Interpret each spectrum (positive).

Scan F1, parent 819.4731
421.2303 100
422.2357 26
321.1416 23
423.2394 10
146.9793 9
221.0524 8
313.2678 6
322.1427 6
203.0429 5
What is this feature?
Composition C36H78NaO14P2+; not identified further. Observed at 6.0 min.
Peak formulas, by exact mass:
  221.0524 C6H15NaO5P+

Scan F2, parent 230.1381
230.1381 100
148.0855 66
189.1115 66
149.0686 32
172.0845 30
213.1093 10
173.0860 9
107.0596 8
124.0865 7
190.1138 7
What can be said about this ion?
Composition C12H16N5+; not identified further. Observed at 12.1 min.
Peak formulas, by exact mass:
  230.1381 precursor
  189.1115 C10H13N4+ (loss of C2H3N)
  172.0845 C10H10N3+ (loss of C2H6N2)
  148.0855 C8H10N3+ (loss of C4H6N2)
  124.0865 C6H10N3+
  107.0596 C6H7N2+

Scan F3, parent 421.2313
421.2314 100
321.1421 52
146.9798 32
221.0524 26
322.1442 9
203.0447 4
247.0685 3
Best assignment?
Composition C18H39NaO7P+; not identified further. Observed at 6.0 min.
Peak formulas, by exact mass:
  421.2314 precursor
  321.1421 C12H27NaO6P+
  247.0685 C8H17NaO5P+
  221.0524 C6H15NaO5P+
  146.9798 C2H5NaO4P+

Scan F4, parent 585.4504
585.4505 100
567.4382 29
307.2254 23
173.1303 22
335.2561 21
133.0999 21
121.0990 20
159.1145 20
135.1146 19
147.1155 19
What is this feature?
Composition C37H61O5+; not identified further. Observed at 8.5 min.
Peak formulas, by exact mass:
  585.4505 precursor
  567.4382 C37H59O4+ (loss of H2O)
  335.2561 C21H35O3+
  307.2254 C19H31O3+
  173.1303 C13H17+
  159.1145 C12H15+
  147.1155 C11H15+
  135.1146 C10H15+
  133.0999 C10H13+
  121.0990 C9H13+

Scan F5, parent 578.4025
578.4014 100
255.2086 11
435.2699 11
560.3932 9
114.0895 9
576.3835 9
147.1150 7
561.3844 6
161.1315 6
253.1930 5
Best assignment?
Likely formula C33H55NO7 ([M+H]+, ion C33H56NO7+). Observed at 4.3 min.
Structure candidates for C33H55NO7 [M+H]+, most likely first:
  CC1CCC2(NC1)OC1CC3C4CCC5CC(OC6OC(CO)C(O)C(O)C6O)CCC5(C)C4CCC3(C)C1C2C 0.46
  Capsicastrine, CC1CCC(C(C)C2C(O)CC3C4CC=C5CC(OC6OC(CO)C(O)C(O)C6O)CCC5(C)C4CCC32C)NC1 0.05
  not listed 0.49
Peak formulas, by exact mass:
  578.4014 precursor
  560.3932 C33H54NO6+ (loss of H2O)
  435.2699 C25H39O6+
  255.2086 C19H27+
  253.1930 C19H25+
  161.1315 C12H17+
  147.1150 C11H15+
  114.0895 C6H12NO+

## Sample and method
Source: Solanum lycopersicum
Instrument: maXis
Preparation in this study: Tissue extracted in 2:2:1 ethyl acetate:methanol:water with bead beating, dried, resuspended in 9:1 methanol:water; C18 Kinetex UHPLC, water/acetonitrile formic acid gradient, Bruker maXis QTOF ESI positive DDA.
Material: petiole
Method: maXis QTOF, C18, positive mode
Project: 3D Nightshade MaXis
Keywords: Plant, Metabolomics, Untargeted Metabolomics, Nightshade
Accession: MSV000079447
